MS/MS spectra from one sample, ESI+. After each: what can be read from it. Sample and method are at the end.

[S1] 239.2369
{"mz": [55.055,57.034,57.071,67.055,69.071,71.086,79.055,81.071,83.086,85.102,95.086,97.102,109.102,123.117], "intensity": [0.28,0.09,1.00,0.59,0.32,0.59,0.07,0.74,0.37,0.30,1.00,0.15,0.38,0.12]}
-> Ion formula C16H31O+; adduct and structure open. Confidence 1.00. Eluted at 0.2 min.
Peak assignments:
55.055 C4H7+
57.034 C3H5O+
57.071 C4H9+
67.055 C5H7+
69.071 C5H9+
71.086 C5H11+
79.055 C6H7+
81.071 C6H9+
83.086 C6H11+
85.102 C6H13+
95.086 C7H11+
97.102 C7H13+
109.102 C8H13+
123.117 C9H15+

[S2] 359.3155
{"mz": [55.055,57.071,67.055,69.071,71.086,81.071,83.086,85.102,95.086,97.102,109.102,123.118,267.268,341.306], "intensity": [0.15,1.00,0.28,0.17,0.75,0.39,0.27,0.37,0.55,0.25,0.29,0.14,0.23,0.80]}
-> Lipid MG 18:0 (C21H42O4, [M+H]+), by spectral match. Eluted at 0.2 min.
Peak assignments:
55.055 C4H7+
57.071 C4H9+
67.055 C5H7+
69.071 C5H9+
71.086 C5H11+
81.071 C6H9+
83.086 C6H11+
85.102 C6H13+
95.086 C7H11+
97.102 C7H13+
109.102 C8H13+
123.118 C9H15+

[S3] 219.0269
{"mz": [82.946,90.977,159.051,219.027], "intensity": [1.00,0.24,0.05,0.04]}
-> No annotation. Eluted at 0.2 min.

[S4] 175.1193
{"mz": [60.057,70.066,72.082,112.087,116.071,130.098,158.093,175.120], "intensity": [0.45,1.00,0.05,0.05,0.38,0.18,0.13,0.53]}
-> [M+H]+, C6H14N4O2, N=C(N)NCCCC(N)C(=O)O, Arginine [level 2]. Eluted at 0.3 min.
Peak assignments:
70.066 C4H8N+
72.082 C4H10N+
112.087 C5H10N3+ (loss of CH5NO2)
116.071 C5H10NO2+ from *CCCC(N)C(=O)O
130.098 C5H12N3O+ (loss of CH3NO)
158.093 C6H12N3O2+ (loss of NH3)
175.120 precursor

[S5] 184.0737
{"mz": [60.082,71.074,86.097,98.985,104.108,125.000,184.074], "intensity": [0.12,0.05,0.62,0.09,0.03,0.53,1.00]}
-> C5H15NO4P, seen as [M]+. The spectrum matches Phosphocholine, C[N+](C)(C)CCOP(=O)(O)O (MSI level 2). Eluted at 0.3 min.
Peak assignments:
60.082 C3H10N+ protonated trimethylamine
86.097 C5H12N+ (loss of H3PO4)
98.985 H4O4P+ (loss of C5H11N)
104.108 C5H14NO+ choline
125.000 C2H6O4P+ (loss of C3H9N)
184.074 precursor

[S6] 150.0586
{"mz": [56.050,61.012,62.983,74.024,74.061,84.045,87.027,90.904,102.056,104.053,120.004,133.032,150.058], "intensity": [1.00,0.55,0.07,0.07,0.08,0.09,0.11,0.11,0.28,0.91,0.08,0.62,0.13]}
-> Neutral formula C5H11NO2S ([M+H]+); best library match Methionine, SMILES C(CC(N)C(=O)O)SC. Eluted at 0.3 min.
Peak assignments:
56.050 C3H6N+ (loss of C2H6O2S)
61.012 C2H5S+ (loss of C3H7NO2)
74.024 C2H4NO2+ (loss of C3H8S)
74.061 C3H8NO+ (loss of C2H4OS)
84.045 C4H6NO+ (loss of CH6OS)
87.027 C4H7S+ (loss of CH5NO2)
102.056 C4H8NO2+ (loss of CH4S)
104.053 C4H10NS+ (loss of CH2O2)
133.032 C5H9O2S+ (loss of NH3)
150.058 precursor

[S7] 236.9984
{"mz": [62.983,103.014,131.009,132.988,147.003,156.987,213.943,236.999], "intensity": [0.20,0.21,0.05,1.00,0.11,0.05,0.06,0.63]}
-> Unassigned. Eluted at 0.3 min.

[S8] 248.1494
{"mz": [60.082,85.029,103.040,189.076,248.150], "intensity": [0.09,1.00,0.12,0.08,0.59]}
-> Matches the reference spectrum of CAR 4:0;O: C11H21NO5, ion [M+H]+. Eluted at 0.4 min.
Peak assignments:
60.082 C3H10N+
85.029 C4H5O2+
103.040 C4H7O3+
189.076 C8H13O5+ (loss of C3H9N)
248.150 precursor

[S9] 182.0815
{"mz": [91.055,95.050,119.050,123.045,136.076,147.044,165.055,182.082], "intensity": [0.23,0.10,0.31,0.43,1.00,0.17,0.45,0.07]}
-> Ion formula C9H12NO3+; adduct and structure open. Likely class: Carboxylic acids and derivatives. Confidence 1.00. Eluted at 0.4 min.
Peak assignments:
91.055 C7H7+ (loss of C2H5NO3)
95.050 C6H7O+ (loss of C3H5NO2)
119.050 C8H7O+ (loss of CH5NO2)
123.045 C7H7O2+ (loss of C2H5NO)
136.076 C8H10NO+ (loss of CH2O2)
147.044 C9H7O2+ (loss of H2O + NH3)
165.055 C9H9O3+ (loss of NH3)
182.082 precursor

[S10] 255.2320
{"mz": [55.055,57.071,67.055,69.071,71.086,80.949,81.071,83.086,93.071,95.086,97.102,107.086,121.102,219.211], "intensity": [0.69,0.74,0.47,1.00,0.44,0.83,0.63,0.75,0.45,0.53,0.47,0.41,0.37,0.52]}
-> Ion formula C16H31O2+; adduct and structure open. Confidence 1.00. Eluted at 0.4 min.
Peak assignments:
55.055 C4H7+
57.071 C4H9+
67.055 C5H7+
69.071 C5H9+
71.086 C5H11+
81.071 C6H9+
83.086 C6H11+
93.071 C7H9+
95.086 C7H11+
97.102 C7H13+
107.086 C8H11+
121.102 C9H13+

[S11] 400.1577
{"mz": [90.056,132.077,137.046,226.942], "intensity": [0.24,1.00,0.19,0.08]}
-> Not annotated. Eluted at 0.4 min.

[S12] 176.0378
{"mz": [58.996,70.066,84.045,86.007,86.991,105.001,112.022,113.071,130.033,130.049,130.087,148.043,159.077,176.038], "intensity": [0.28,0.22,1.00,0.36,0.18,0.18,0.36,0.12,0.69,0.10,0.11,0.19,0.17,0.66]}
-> Ion formula C6H10NO3S+; adduct and structure open. Confidence 0.99. Eluted at 0.4 min.
Peak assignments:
58.996 C2H3S+
70.066 C4H8N+
84.045 C4H6NO+ (loss of C2H4O2S)
86.007 C3H4NS+ (loss of C3H6O3)
86.991 C3H3OS+ (loss of C3H7NO2)
105.001 C3H5O2S+ (loss of C3H5NO)
112.022 C5H6NS+ (loss of CH2O2 + H2O)
130.033 C5H8NOS+ (loss of CH2O2)
148.043 C5H10NO2S+ (loss of CO)
176.038 precursor

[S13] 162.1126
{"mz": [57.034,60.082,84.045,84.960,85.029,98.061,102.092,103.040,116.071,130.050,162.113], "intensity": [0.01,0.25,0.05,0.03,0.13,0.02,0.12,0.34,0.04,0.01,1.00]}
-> Ion formula C7H16NO3+; adduct and structure open. Confidence 1.00. Eluted at 0.4 min.
Peak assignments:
57.034 C3H5O+
60.082 C3H10N+
84.045 C4H6NO+ (loss of C3H10O2)
85.029 C4H5O2+ (loss of C3H11NO)
98.061 C5H8NO+ (loss of C2H8O2)
102.092 C5H12NO+ (loss of C2H4O2)
103.040 C4H7O3+ (loss of C3H9N)
116.071 C5H10NO2+ (loss of C2H6O)
162.113 precursor

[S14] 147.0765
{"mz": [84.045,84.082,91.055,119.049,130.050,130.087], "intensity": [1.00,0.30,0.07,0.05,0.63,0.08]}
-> C5H10N2O3, seen as [M+H]+. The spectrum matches Glutamine, N=C(O)CCC(N)C(=O)O (MSI level 2). Eluted at 0.5 min.
Peak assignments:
84.045 C4H6NO+ (loss of CH5NO2)
130.050 C5H8NO3+ (loss of NH3)

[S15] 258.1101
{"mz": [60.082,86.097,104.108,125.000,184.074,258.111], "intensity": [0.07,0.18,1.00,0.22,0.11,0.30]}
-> Unassigned. Eluted at 0.5 min.

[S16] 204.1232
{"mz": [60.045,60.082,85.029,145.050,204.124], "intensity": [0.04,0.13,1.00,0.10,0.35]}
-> Ion formula C9H18NO4+; adduct and structure open. Likely class: Carboxylic acids and derivatives. Confidence 1.00. Eluted at 0.5 min.
Peak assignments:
60.045 C2H6NO+
60.082 C3H10N+
85.029 C4H5O2+
145.050 C6H9O4+ (loss of C3H9N)
204.124 precursor

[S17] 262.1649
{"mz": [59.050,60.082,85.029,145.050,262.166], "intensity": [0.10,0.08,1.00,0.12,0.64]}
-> [M+H]+ of CAR 5:0;O, C12H23NO5 (rule-based lipid annotation). Eluted at 0.5 min.
Peak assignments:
59.050 C3H7O+
60.082 C3H10N+
85.029 C4H5O2+
145.050 C6H9O4+
262.166 precursor

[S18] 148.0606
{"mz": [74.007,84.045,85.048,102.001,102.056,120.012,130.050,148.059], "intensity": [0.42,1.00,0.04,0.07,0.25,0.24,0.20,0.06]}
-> Best structure, with high confidence: glutamic acid, NC(CCC(=O)O)C(=O)O (C5H9NO4, [M+H]+). Confidence 0.93. Eluted at 0.5 min.
Structure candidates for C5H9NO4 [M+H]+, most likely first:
93% glutamic acid, NC(CCC(=O)O)C(=O)O
7% none of these
Peak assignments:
84.045 C4H6NO+ (loss of CH2O2 + H2O)
102.056 C4H8NO2+ (loss of CH2O2)
130.050 C5H8NO3+ (loss of H2O)

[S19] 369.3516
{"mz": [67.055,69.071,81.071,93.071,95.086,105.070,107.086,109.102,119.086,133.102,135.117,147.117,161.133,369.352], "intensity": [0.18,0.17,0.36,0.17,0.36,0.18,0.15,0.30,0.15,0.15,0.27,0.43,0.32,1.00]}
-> Ion formula C27H45+; adduct and structure open. Likely class: Steroids and steroid derivatives. Confidence 1.00. Eluted at 0.5 min.
Peak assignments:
67.055 C5H7+
69.071 C5H9+
81.071 C6H9+
93.071 C7H9+
95.086 C7H11+
105.070 C8H9+
107.086 C8H11+
109.102 C8H13+
119.086 C9H11+
133.102 C10H13+
135.117 C10H15+
147.117 C11H15+
161.133 C12H17+
369.352 precursor

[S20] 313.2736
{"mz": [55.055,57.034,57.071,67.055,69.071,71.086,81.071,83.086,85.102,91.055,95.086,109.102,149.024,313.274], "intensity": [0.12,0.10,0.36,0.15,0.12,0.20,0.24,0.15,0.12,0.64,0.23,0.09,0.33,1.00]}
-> Ion formula C19H37O3+; adduct and structure open. Confidence 1.00. Eluted at 0.6 min.
Peak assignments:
55.055 C4H7+
57.034 C3H5O+
57.071 C4H9+
67.055 C5H7+
69.071 C5H9+
71.086 C5H11+
81.071 C6H9+
83.086 C6H11+
85.102 C6H13+
91.055 C7H7+
95.086 C7H11+
109.102 C8H13+
313.274 precursor

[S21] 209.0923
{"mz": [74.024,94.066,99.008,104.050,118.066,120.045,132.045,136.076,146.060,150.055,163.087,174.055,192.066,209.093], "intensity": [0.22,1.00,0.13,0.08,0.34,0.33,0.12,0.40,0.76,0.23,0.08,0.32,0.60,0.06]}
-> [M+H]+, C10H12N2O3, Nc1ccccc1C(=O)CC(N)C(=O)O, Kynurenine [level 2]. Eluted at 0.6 min.
Peak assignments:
74.024 C2H4NO2+
94.066 C6H8N+ from *c1ccccc1N
99.008 C4H3O3+
104.050 C7H6N+
118.066 C8H8N+ (loss of C2H5NO3)
120.045 C7H6NO+ from *C(=O)c1ccccc1N
132.045 C8H6NO+ (loss of C2H7NO2)
136.076 C8H10NO+ from *CC(=O)c1ccccc1N
146.060 C9H8NO+ (loss of CH5NO2)
150.055 C8H8NO2+ (loss of C2H5NO)
163.087 C9H11N2O+ (loss of CH2O2)
174.055 C10H8NO2+ (loss of H2O + NH3)
192.066 C10H10NO3+ (loss of NH3)
209.093 precursor

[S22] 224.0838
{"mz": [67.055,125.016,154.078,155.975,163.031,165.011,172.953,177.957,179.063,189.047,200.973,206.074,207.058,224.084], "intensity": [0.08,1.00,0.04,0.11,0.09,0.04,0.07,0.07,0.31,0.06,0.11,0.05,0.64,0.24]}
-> Ion formula C12H15ClNO+; adduct and structure open. Confidence 1.00. Eluted at 0.6 min.
Peak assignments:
67.055 C5H7+
125.016 C7H6Cl+ (loss of C5H9NO)
163.031 C10H8Cl+ (loss of C2H7NO)
165.011 C9H6ClO+ (loss of C3H9N)
179.063 C11H12Cl+ (loss of CH3NO)
189.047 C12H10Cl+ (loss of H2O + NH3)
206.074 C12H13ClN+ (loss of H2O)
207.058 C12H12ClO+ (loss of NH3)
224.084 precursor

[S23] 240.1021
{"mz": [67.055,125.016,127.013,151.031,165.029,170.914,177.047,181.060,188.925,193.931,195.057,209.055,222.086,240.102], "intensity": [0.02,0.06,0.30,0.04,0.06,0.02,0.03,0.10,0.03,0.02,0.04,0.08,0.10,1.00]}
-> Not annotated. Eluted at 0.6 min.

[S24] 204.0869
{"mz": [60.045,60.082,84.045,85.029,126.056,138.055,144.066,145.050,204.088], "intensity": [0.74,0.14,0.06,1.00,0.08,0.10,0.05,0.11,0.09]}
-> Ion formula C8H14NO5+; adduct and structure open. Confidence 0.99. Eluted at 0.7 min.
Peak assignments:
60.045 C2H6NO+
60.082 C3H10N+
84.045 C4H6NO+
85.029 C4H5O2+
126.056 C6H8NO2+ (loss of C2H6O3)
138.055 C7H8NO2+ (loss of CH6O3)
144.066 C6H10NO3+ (loss of C2H4O2)
145.050 C6H9O4+ (loss of C2H5NO)
204.088 precursor

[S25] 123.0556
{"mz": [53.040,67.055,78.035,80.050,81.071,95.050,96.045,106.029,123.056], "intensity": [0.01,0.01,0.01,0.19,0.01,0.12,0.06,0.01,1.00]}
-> Formula C6H6N2O, ion [M+H]+. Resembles Nicotinamide (N=C(O)c1cccnc1) but not peak for peak; possibly an isomer. The isomer Isonicotinamide (NC(=O)c1ccncc1) fits about as well. Eluted at 0.7 min.
Peak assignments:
53.040 C4H5+ (loss of C2H2N2O)
78.035 C5H4N+ (loss of CH3NO)
80.050 C5H6N+ (loss of HNCO)
96.045 C5H6NO+ (loss of HCN)
106.029 C6H4NO+ (loss of NH3)
123.056 precursor

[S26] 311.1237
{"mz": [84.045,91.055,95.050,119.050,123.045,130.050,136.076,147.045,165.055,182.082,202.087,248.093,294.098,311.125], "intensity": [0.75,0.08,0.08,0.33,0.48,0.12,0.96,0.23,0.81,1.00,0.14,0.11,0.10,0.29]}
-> Neutral formula C14H18N2O6 ([M+H]+); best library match Glutamyltyrosine, SMILES O=C(CCC(N)C(=O)O)NC(Cc1ccc(O)cc1)C(=O)O. Eluted at 0.7 min.
Peak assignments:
84.045 C4H6NO+
91.055 C7H7+ benzyl/tropylium
95.050 C6H7O+ from *c1ccc(O)cc1
119.050 C8H7O+
123.045 C7H7O2+
130.050 C5H8NO3+ from *C(=O)CCC(N)C(=O)O
136.076 C8H10NO+ tyrosine immonium
147.045 C9H7O2+
165.055 C9H9O3+ from *C(Cc1ccc(O)cc1)C(=O)O
182.082 C9H12NO3+ from *NC(Cc1ccc(O)cc1)C(=O)O
202.087 C12H12NO2+
248.093 C13H14NO4+ (loss of CH5NO2)
294.098 C14H16NO6+ (loss of NH3)
311.125 precursor

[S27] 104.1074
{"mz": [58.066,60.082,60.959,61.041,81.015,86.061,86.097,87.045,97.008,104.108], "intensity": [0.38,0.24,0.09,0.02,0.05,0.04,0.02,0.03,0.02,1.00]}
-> Ion formula C5H14NO+; adduct and structure open. Confidence 0.98. Eluted at 0.7 min.
Peak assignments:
58.066 C3H8N+ (loss of C2H6O)
60.082 C3H10N+ (loss of C2H4O)
86.097 C5H12N+ (loss of H2O)
104.108 precursor

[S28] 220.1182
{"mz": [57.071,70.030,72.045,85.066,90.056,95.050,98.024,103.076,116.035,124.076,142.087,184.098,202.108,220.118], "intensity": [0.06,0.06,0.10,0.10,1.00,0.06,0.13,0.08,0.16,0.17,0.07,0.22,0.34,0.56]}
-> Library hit: pantothenic acid; C9H17NO5; [M+H]+; CC(C)(CO)C(O)C(=O)NCCC(=O)O. Eluted at 0.8 min.
Peak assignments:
57.071 C4H9+
70.030 C3H4NO+
72.045 C3H6NO+
85.066 C5H9O+
90.056 C3H8NO2+
95.050 C6H7O+
98.024 C4H4NO2+
103.076 C5H11O2+ from *C(O)C(C)(C)CO
116.035 C4H6NO3+ from *C(=O)NCCC(=O)O
124.076 C7H10NO+ (loss of C2H8O4)
142.087 C7H12NO2+ (loss of C2H6O3)
184.098 C9H14NO3+ (loss of 2 H2O)
202.108 C9H16NO4+ (loss of H2O)
220.118 precursor

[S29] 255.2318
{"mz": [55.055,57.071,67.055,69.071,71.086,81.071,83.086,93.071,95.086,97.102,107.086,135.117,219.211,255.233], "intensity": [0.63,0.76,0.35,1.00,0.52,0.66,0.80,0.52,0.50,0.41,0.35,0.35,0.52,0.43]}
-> Ion formula C16H31O2+; adduct and structure open. Likely class: Fatty Acyls. Confidence 1.00. Eluted at 0.9 min.
Peak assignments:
55.055 C4H7+
57.071 C4H9+
67.055 C5H7+
69.071 C5H9+
71.086 C5H11+
81.071 C6H9+
83.086 C6H11+
93.071 C7H9+
95.086 C7H11+
97.102 C7H13+
107.086 C8H11+
135.117 C10H15+
219.211 C16H27+ (loss of 2 H2O)
255.233 precursor

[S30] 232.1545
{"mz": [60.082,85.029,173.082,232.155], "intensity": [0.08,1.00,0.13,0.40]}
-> [M+H]+ of CAR 4:0, C11H21NO4 (rule-based lipid annotation). Eluted at 0.9 min.
Peak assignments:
60.082 C3H10N+
85.029 C4H5O2+
173.082 C8H13O4+ (loss of C3H9N)
232.155 precursor

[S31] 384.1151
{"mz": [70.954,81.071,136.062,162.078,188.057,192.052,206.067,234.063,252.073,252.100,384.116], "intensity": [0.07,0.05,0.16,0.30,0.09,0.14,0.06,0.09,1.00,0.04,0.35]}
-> Level 2: S-N6-succinyladenosine | C14H17N5O8 | [M+H]+ | n1cnc2c(ncn2C2OC(CO)C(O)C2O)c1NC(CC(=O)O)C(=O)O. Eluted at 0.9 min.
Peak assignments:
136.062 C5H6N5+ protonated adenine
162.078 C7H8N5+
206.067 C7H12NO6+
234.063 C9H8N5O3+
384.116 precursor

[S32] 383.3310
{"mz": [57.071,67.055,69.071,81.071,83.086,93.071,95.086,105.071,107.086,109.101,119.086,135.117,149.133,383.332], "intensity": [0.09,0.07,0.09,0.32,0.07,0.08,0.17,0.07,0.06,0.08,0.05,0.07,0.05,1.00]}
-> Ion formula C27H43O+; adduct and structure open. Confidence 1.00. Eluted at 1.0 min.
Structure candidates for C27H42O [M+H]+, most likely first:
15% CC(C)CCCC(C)C1CCC2C3CCC4=CC(=O)C=CC4(C)C3CCC12C
11% 3,5-cholestadien-7-one, CC(C)CCCC(C)C1CCC2C3C(=O)C=C4C=CCCC4(C)C3CCC12C
74% none of these
Peak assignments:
57.071 C4H9+
67.055 C5H7+
69.071 C5H9+
81.071 C6H9+
83.086 C6H11+
93.071 C7H9+
95.086 C7H11+
105.071 C8H9+
107.086 C8H11+
109.101 C8H13+
119.086 C9H11+
135.117 C10H15+
149.133 C11H17+
383.332 precursor

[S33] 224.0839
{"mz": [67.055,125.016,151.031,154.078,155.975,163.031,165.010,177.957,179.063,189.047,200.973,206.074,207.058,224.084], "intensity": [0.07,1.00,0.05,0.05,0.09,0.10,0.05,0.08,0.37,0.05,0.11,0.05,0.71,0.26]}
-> Ion formula C12H15ClNO+; adduct and structure open. Likely class: Benzene and substituted derivatives. Confidence 1.00. Eluted at 1.0 min.
Peak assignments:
67.055 C5H7+
125.016 C7H6Cl+ (loss of C5H9NO)
151.031 C9H8Cl+ (loss of C3H7NO)
163.031 C10H8Cl+ (loss of C2H7NO)
165.010 C9H6ClO+ (loss of C3H9N)
179.063 C11H12Cl+ (loss of CH3NO)
189.047 C12H10Cl+ (loss of H2O + NH3)
206.074 C12H13ClN+ (loss of H2O)
207.058 C12H12ClO+ (loss of NH3)
224.084 precursor

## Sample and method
MS platform: Q Exactive Plus
Method: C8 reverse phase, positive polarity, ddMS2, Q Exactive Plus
Run type: pooled QC
Dataset: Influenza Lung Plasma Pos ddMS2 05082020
